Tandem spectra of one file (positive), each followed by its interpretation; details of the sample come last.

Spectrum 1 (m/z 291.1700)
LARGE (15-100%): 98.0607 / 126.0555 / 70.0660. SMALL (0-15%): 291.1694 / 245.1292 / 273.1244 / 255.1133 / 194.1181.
C16H23N2O3+; most likely C16H22N2O3 as [M+H]+. No structure assigned. Class: Carboxylic acids and derivatives. Estimated probability 0.86. Retention 8.9 min.
Assigned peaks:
70.0660 = C4H8N+
98.0607 = C5H8NO+
126.0555 = C6H8NO2+
194.1181 = C11H16NO2+ (loss of C5H7NO)
245.1292 = C14H17N2O2+ (loss of C2H6O)
291.1694 = precursor

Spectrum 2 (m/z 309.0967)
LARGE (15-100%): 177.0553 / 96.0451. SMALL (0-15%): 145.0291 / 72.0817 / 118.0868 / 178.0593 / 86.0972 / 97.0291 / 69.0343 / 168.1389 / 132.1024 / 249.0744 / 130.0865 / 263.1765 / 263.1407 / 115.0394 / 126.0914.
Composition C15H17O7+; not identified further. Estimated probability 0.95. Retention 8.9 min.
Assigned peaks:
69.0343 = C4H5O+
97.0291 = C5H5O2+
145.0291 = C9H5O2+
177.0553 = C10H9O3+

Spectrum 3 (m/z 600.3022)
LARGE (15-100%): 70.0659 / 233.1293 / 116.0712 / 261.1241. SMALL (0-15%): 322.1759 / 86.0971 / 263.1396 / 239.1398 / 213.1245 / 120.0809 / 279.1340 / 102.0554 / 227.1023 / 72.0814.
Composition C30H42N5O8+; not identified further. Estimated probability 0.98. Retention 8.9 min.
Assigned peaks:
70.0659 = C4H8N+
86.0971 = C5H12N+
116.0712 = C5H10NO2+
120.0809 = C8H10N+
213.1245 = C10H17N2O3+
233.1293 = C13H17N2O2+
239.1398 = C12H19N2O3+
261.1241 = C14H17N2O3+
263.1396 = C14H19N2O3+

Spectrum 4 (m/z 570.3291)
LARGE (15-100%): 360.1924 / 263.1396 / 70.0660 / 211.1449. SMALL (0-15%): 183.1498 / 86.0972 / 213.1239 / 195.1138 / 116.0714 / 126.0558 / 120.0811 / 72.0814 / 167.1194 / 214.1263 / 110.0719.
C30H44N5O6+; most likely C30H43N5O6 as [M+H]+. No structure assigned. Estimated probability 1.00. Retention 8.9 min.
Assigned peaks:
70.0660 = C4H8N+
72.0814 = C4H10N+
86.0972 = C5H12N+
116.0714 = C5H10NO2+
120.0811 = C8H10N+
126.0558 = C6H8NO2+
183.1498 = C10H19N2O+
195.1138 = C10H15N2O2+
211.1449 = C11H19N2O2+
213.1239 = C10H17N2O3+
263.1396 = C14H19N2O3+
360.1924 = C19H26N3O4+

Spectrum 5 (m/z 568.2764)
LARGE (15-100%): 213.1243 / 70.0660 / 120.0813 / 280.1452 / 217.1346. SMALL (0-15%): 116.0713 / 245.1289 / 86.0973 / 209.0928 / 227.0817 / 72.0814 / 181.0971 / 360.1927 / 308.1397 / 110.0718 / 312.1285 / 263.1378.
C29H38N5O7+; most likely C29H37N5O7 as [M+H]+. No structure assigned. Estimated probability 0.94. Retention 8.9 min.
Chance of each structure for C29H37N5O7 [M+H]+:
O=C1CCC(C(=O)N2CCCC2C(=O)NC(Cc2ccccc2)C(=O)N2CCCC2C(=O)N2CCCC2C(=O)O)N1 (in silico): 0.21
other: 0.79
Assigned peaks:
70.0660 = C4H8N+
72.0814 = C4H10N+
86.0973 = C5H12N+
116.0713 = C5H10NO2+
120.0813 = C8H10N+
181.0971 = C9H13N2O2+
209.0928 = C10H13N2O3+
213.1243 = C10H17N2O3+
217.1346 = C13H17N2O+
227.0817 = C13H11N2O2+
245.1289 = C14H17N2O2+
280.1452 = C17H18N3O+
308.1397 = C18H18N3O2+
360.1927 = C19H26N3O4+

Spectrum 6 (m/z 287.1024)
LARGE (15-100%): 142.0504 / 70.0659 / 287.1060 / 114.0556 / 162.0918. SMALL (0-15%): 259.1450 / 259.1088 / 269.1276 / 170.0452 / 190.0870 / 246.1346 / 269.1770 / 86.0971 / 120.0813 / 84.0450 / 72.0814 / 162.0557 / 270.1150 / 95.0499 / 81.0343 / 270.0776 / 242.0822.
Best ion formula, uncertain: C15H15N2O4+. Estimated probability 0.81. Retention 8.9 min.
Assigned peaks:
70.0659 = C4H8N+
84.0450 = C4H6NO+
114.0556 = C5H8NO2+
120.0813 = C8H10N+
142.0504 = C6H8NO3+
162.0557 = C9H8NO2+
162.0918 = C10H12NO+
170.0452 = C7H8NO4+
190.0870 = C11H12NO2+ (loss of C4H3NO2)
259.1088 = C14H15N2O3+ (loss of CO)
287.1060 = precursor

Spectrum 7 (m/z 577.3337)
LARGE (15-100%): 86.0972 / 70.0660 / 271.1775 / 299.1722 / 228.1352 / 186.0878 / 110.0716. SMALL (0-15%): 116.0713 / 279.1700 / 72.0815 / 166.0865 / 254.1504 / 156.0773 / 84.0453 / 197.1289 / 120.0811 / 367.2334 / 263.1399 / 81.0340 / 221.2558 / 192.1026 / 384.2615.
C28H45N6O7+; most likely C28H44N6O7 as [M+H]+. No structure assigned. Estimated probability 0.98. Retention 8.9 min.
Assigned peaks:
70.0660 = C4H8N+
72.0815 = C4H10N+
81.0340 = C5H5O+
84.0453 = C4H6NO+
86.0972 = C5H12N+
110.0716 = C5H8N3+
116.0713 = C5H10NO2+
120.0811 = C8H10N+
156.0773 = C6H10N3O2+
166.0865 = C9H12NO2+
186.0878 = C7H12N3O3+
192.1026 = C11H14NO2+
197.1289 = C10H17N2O2+
228.1352 = C10H18N3O3+
254.1504 = C12H20N3O3+
263.1399 = C14H19N2O3+
271.1775 = C12H23N4O3+
299.1722 = C13H23N4O4+
384.2615 = C18H34N5O4+

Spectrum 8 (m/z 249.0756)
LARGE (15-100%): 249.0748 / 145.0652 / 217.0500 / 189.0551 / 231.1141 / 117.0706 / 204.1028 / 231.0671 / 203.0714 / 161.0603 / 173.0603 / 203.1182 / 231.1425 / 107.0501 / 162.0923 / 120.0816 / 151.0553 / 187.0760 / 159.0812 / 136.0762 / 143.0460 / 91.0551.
Not annotated. Retention 8.9 min.

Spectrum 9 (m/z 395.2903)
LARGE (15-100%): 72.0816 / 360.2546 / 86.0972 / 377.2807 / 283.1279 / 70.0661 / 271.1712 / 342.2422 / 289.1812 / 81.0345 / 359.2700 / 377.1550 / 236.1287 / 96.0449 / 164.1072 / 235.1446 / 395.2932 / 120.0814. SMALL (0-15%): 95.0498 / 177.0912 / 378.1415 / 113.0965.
Best ion formula, uncertain: C22H39N2O4+. Estimated probability 0.81. Retention 8.9 min.
Chance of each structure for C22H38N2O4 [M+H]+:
CN(C)CCOC(=O)CC12CC3CC(C1)CC(CC(=O)OCCN(C)C)(C3)C2: 0.20
other: 0.80
Assigned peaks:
70.0661 = C4H8N+
72.0816 = C4H10N+
81.0345 = C5H5O+
86.0972 = C5H12N+
95.0498 = C6H7O+
96.0449 = C5H6NO+
113.0965 = C7H13O+
120.0814 = C8H10N+
164.1072 = C10H14NO+
177.0912 = C11H13O2+
235.1446 = C13H19N2O2+
236.1287 = C13H18NO3+
359.2700 = C22H35N2O2+ (loss of 2 H2O)
360.2546 = C22H34NO3+ (loss of H2O + NH3)
377.2807 = C22H37N2O3+ (loss of H2O)
395.2932 = precursor

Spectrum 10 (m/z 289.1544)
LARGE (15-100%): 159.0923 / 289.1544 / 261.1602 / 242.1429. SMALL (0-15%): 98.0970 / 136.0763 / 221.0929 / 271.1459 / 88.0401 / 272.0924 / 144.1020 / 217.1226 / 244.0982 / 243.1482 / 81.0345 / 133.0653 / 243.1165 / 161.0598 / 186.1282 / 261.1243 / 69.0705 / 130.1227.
Composition C16H21N2O3+; not identified further. Estimated probability 1.00. Retention 8.9 min.
Assigned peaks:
69.0705 = C5H9+
81.0345 = C5H5O+
88.0401 = C3H6NO2+
98.0970 = C6H12N+
130.1227 = C7H16NO+
133.0653 = C9H9O+
136.0763 = C8H10NO+
144.1020 = C7H14NO2+
159.0923 = C10H11N2+
161.0598 = C10H9O2+
186.1282 = C13H16N+
217.1226 = C14H17O2+ (loss of C2H4N2O)
221.0929 = C11H13N2O3+ (loss of C5H8)
242.1429 = C15H18N2O+•
244.0982 = C14H14NO3+ (loss of C2H7N)
261.1243 = C14H17N2O3+ (loss of C2H4)
261.1602 = C15H21N2O2+ (loss of CO)
271.1459 = C16H19N2O2+ (loss of H2O)
289.1544 = precursor

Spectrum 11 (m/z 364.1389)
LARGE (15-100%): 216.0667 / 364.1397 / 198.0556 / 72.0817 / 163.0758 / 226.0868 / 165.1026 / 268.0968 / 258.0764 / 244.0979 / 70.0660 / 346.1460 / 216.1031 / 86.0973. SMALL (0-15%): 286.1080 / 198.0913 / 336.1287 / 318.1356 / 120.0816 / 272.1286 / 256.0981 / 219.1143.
C18H22NO7+; most likely C18H21NO7 as [M+H]+. No structure assigned. Estimated probability 0.84. Retention 8.9 min.
Assigned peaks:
70.0660 = C4H8N+
72.0817 = C4H10N+
86.0973 = C5H12N+
120.0816 = C8H10N+
163.0758 = C10H11O2+
198.0556 = C12H8NO2+
198.0913 = C13H12NO+
216.0667 = C12H10NO3+
216.1031 = C13H14NO2+
226.0868 = C14H12NO2+
244.0979 = C14H14NO3+
256.0981 = C15H14NO3+
258.0764 = C14H12NO4+
272.1286 = C16H18NO3+ (loss of C2H4O4)
286.1080 = C16H16NO4+ (loss of C2H6O3)
318.1356 = C17H20NO5+ (loss of CH2O2)
364.1397 = precursor

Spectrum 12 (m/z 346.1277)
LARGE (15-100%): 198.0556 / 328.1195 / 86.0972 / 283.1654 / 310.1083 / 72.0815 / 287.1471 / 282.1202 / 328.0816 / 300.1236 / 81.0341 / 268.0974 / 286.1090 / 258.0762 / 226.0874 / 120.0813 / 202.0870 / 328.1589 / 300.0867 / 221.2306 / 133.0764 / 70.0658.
Best ion formula, uncertain: C18H20NO6+. Estimated probability 0.84. Retention 8.9 min.
Assigned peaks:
70.0658 = C4H8N+
72.0815 = C4H10N+
81.0341 = C5H5O+
86.0972 = C5H12N+
120.0813 = C8H10N+
198.0556 = C12H8NO2+
202.0870 = C12H12NO2+
226.0874 = C14H12NO2+
258.0762 = C14H12NO4+ (loss of C4H8O2)
268.0974 = C16H14NO3+ (loss of C2H6O3)
286.1090 = C16H16NO4+ (loss of C2H4O2)
300.1236 = C17H18NO4+ (loss of CH2O2)
310.1083 = C18H16NO4+ (loss of 2 H2O)
328.1195 = C18H18NO5+ (loss of H2O)

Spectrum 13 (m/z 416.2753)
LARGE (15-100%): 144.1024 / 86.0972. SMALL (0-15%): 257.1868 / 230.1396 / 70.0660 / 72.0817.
C20H38N3O6+; most likely C20H37N3O6 as [M+H]+. No structure assigned. Estimated probability 0.90. Retention 9.0 min.
Assigned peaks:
70.0660 = C4H8N+
86.0972 = C5H12N+
144.1024 = C7H14NO2+
230.1396 = C11H20NO4+
257.1868 = C13H25N2O3+

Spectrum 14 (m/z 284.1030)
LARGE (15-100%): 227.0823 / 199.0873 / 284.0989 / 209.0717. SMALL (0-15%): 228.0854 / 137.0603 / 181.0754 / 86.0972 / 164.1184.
C15H14N3O3+; most likely C15H13N3O3 as [M+H]+. No structure assigned. Estimated probability 0.99. Retention 9.0 min.
Assigned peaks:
137.0603 = C8H9O2+
199.0873 = C12H11N2O+ (loss of C3H3NO2)
209.0717 = C13H9N2O+ (loss of C2H5NO2)
227.0823 = C13H11N2O2+ (loss of C2H3NO)

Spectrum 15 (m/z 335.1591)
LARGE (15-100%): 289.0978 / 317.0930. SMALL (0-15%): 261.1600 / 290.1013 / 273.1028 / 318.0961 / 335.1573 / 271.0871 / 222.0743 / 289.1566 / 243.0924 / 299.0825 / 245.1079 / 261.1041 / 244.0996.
Unknown. Retention 9.0 min.

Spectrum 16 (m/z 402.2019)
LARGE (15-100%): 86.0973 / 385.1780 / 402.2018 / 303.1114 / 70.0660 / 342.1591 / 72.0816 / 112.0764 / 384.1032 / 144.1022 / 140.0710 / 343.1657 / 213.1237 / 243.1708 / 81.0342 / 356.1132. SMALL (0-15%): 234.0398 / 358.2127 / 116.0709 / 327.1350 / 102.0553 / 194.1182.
Best ion formula, uncertain: C21H28N3O5+. Estimated probability 0.72. Retention 9.0 min.
Assigned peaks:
70.0660 = C4H8N+
72.0816 = C4H10N+
81.0342 = C5H5O+
86.0973 = C5H12N+
102.0553 = C4H8NO2+
112.0764 = C6H10NO+
116.0709 = C5H10NO2+
140.0710 = C7H10NO2+
144.1022 = C7H14NO2+
194.1182 = C11H16NO2+
213.1237 = C10H17N2O3+
234.0398 = C11H8NO5+
243.1708 = C12H23N2O3+
303.1114 = C16H17NO5+•
327.1350 = C18H19N2O4+ (loss of C3H9NO)
342.1591 = C19H22N2O4+•
343.1657 = C19H23N2O4+ (loss of C2H5NO)
358.2127 = C20H28N3O3+ (loss of CO2)
385.1780 = C21H25N2O5+ (loss of NH3)
402.2018 = precursor

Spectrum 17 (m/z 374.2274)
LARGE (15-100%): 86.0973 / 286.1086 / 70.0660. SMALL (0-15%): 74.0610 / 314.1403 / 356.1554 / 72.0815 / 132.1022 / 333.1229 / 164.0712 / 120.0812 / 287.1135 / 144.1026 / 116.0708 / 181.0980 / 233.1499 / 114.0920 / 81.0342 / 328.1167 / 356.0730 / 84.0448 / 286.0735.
C17H32N3O6+; most likely C17H31N3O6 as [M+H]+. No structure assigned. Estimated probability 0.91. Retention 9.0 min.
Assigned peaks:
70.0660 = C4H8N+
72.0815 = C4H10N+
74.0610 = C3H8NO+
81.0342 = C5H5O+
84.0448 = C4H6NO+
86.0973 = C5H12N+
114.0920 = C6H12NO+
116.0708 = C5H10NO2+
120.0812 = C8H10N+
132.1022 = C6H14NO2+
144.1026 = C7H14NO2+
164.0712 = C9H10NO2+
181.0980 = C9H13N2O2+
233.1499 = C10H21N2O4+

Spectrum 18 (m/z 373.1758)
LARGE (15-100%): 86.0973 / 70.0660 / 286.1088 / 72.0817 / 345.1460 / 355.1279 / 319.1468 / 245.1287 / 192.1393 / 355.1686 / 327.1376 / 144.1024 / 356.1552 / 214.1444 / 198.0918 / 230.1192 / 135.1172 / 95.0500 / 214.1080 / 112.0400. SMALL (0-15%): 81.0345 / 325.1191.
Unassigned. Retention 9.0 min.

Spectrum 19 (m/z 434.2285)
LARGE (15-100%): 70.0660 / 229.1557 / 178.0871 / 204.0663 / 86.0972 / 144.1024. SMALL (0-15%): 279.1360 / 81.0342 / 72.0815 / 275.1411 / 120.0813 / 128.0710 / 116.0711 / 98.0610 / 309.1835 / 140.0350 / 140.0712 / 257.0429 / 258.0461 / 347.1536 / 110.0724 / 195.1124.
C22H32N3O6+; most likely C22H31N3O6 as [M+H]+. No structure assigned. Estimated probability 0.95. Retention 9.0 min.
Assigned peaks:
70.0660 = C4H8N+
72.0815 = C4H10N+
81.0342 = C5H5O+
86.0972 = C5H12N+
98.0610 = C5H8NO+
110.0724 = C5H8N3+
116.0711 = C5H10NO2+
120.0813 = C8H10N+
128.0710 = C6H10NO2+
140.0350 = C6H6NO3+
140.0712 = C7H10NO2+
144.1024 = C7H14NO2+
178.0871 = C10H12NO2+
204.0663 = C11H10NO3+
229.1557 = C11H21N2O3+
275.1411 = C15H19N2O3+
279.1360 = C14H19N2O4+
309.1835 = C16H25N2O4+

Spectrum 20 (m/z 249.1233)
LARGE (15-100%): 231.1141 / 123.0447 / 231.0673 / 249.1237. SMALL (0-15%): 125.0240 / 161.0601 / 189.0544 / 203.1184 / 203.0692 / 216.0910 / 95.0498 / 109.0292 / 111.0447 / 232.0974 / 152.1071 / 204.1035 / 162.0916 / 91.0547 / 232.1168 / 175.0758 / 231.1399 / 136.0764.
Composition C13H17N2O3+; not identified further. Estimated probability 0.98. Retention 9.0 min.
Assigned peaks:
91.0547 = C7H7+
95.0498 = C6H7O+
109.0292 = C6H5O2+
111.0447 = C6H7O2+
123.0447 = C7H7O2+
125.0240 = C6H5O3+
152.1071 = C9H14NO+ (loss of C4H3NO2)
161.0601 = C10H9O2+ (loss of C3H8N2O)
162.0916 = C10H12NO+ (loss of C3H5NO2)
175.0758 = C11H11O2+ (loss of C2H6N2O)
203.1184 = C12H15N2O+ (loss of CH2O2)
204.1035 = C12H14NO2+ (loss of CH3NO)
231.1141 = C13H15N2O2+ (loss of H2O)
232.0974 = C13H14NO3+ (loss of NH3)
249.1237 = precursor

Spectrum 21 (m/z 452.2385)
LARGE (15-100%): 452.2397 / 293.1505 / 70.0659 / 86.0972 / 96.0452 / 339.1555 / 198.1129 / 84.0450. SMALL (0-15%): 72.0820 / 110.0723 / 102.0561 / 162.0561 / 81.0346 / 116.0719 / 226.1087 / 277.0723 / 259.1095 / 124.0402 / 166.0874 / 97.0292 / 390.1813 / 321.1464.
Composition C22H34N3O7+; not identified further. Another ion of the same compound would help confirm this. Estimated probability 0.90. Retention 9.0 min.
Assigned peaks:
70.0659 = C4H8N+
72.0820 = C4H10N+
81.0346 = C5H5O+
84.0450 = C4H6NO+
86.0972 = C5H12N+
96.0452 = C5H6NO+
97.0292 = C5H5O2+
102.0561 = C4H8NO2+
110.0723 = C5H8N3+
116.0719 = C5H10NO2+
124.0402 = C6H6NO2+
162.0561 = C9H8NO2+
166.0874 = C9H12NO2+
198.1129 = C10H16NO3+
226.1087 = C11H16NO4+
259.1095 = C14H15N2O3+
277.0723 = C14H13O6+
293.1505 = C15H21N2O4+
321.1464 = C16H21N2O5+
339.1555 = C16H23N2O6+
390.1813 = C20H26N2O6+•
452.2397 = precursor

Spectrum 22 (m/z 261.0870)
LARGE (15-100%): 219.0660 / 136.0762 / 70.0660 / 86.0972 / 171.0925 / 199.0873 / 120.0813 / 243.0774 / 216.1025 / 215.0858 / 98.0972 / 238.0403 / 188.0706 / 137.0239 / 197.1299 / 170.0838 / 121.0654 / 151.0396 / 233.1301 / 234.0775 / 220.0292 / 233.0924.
Composition C13H13N2O4+; not identified further. Estimated probability 0.97. Retention 9.0 min.
Assigned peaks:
70.0660 = C4H8N+
120.0813 = C8H10N+
121.0654 = C8H9O+
136.0762 = C8H10NO+
137.0239 = C7H5O3+
151.0396 = C8H7O3+
170.0838 = C11H10N2+•
171.0925 = C11H11N2+ (loss of C2H2O4)
188.0706 = C11H10NO2+ (loss of C2H3NO2)
199.0873 = C12H11N2O+ (loss of CH2O3)
219.0660 = C12H11O4+ (loss of CH2N2)
233.0924 = C12H13N2O3+ (loss of CO)
234.0775 = C12H12NO4+ (loss of HCN)
243.0774 = C13H11N2O3+ (loss of H2O)

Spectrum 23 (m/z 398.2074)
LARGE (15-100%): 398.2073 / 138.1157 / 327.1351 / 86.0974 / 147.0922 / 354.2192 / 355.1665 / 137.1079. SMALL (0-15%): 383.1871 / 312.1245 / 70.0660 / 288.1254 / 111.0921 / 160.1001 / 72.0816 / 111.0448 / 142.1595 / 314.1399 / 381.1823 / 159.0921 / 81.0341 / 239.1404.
Level 4: C22H27N3O4 | [M+H]+. Retention 9.0 min.
Assigned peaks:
70.0660 = C4H8N+
72.0816 = C4H10N+
81.0341 = C5H5O+
86.0974 = C5H12N+
111.0448 = C6H7O2+
111.0921 = C6H11N2+
137.1079 = C8H13N2+
142.1595 = C9H20N+
147.0922 = C9H11N2+
159.0921 = C10H11N2+
160.1001 = C10H12N2+•
239.1404 = C12H19N2O3+
288.1254 = C16H18NO4+
312.1245 = C18H18NO4+ (loss of C4H10N2)
314.1399 = C18H20NO4+ (loss of C4H8N2)
327.1351 = C18H19N2O4+ (loss of C4H9N)
354.2192 = C21H28N3O2+ (loss of CO2)
355.1665 = C20H23N2O4+ (loss of C2H5N)
381.1823 = C22H25N2O4+ (loss of NH3)
383.1871 = C21H25N3O4+•
398.2073 = precursor

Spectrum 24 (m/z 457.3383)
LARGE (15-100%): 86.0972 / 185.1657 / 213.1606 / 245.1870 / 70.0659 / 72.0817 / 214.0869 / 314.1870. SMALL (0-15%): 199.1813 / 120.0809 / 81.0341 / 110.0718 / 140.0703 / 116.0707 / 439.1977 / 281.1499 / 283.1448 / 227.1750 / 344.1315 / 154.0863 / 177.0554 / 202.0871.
C23H45N4O5+; most likely C23H44N4O5 as [M+H]+. No structure assigned. Estimated probability 0.96. Retention 9.1 min.
Assigned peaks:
70.0659 = C4H8N+
72.0817 = C4H10N+
81.0341 = C5H5O+
86.0972 = C5H12N+
110.0718 = C5H8N3+
116.0707 = C5H10NO2+
120.0809 = C8H10N+
185.1657 = C10H21N2O+
199.1813 = C11H23N2O+
213.1606 = C11H21N2O2+
214.0869 = C13H12NO2+
245.1870 = C12H25N2O3+

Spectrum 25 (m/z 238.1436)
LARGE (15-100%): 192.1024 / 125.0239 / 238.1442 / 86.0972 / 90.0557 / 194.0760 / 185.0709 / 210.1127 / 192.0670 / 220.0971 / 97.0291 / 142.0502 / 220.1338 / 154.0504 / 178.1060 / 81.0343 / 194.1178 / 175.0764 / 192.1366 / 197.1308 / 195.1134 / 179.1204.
C13H20NO3+; most likely C13H19NO3 as [M+H]+. No structure assigned. Estimated probability 0.80. Retention 9.1 min.
Assigned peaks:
81.0343 = C5H5O+
86.0972 = C5H12N+
90.0557 = C3H8NO2+
97.0291 = C5H5O2+
125.0239 = C6H5O3+
142.0502 = C6H8NO3+ (loss of C7H12)
154.0504 = C7H8NO3+ (loss of C6H12)
175.0764 = C11H11O2+ (loss of C2H9NO)
192.1024 = C11H14NO2+ (loss of C2H6O)
194.1178 = C11H16NO2+ (loss of C2H4O)
210.1127 = C11H16NO3+ (loss of C2H4)
220.1338 = C13H18NO2+ (loss of H2O)
238.1442 = precursor

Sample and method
Source given for the study: cereal vinegar sediment (food)
Mass spectrometer: Q Exactive HF-X
Method: positive mode, HSS T3, Q Exactive HF-X
Material: cereal vinegar sediment
Extract: 80% methanol
Project: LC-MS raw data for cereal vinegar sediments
Keywords: cereal vinegar sediment, LC-MS
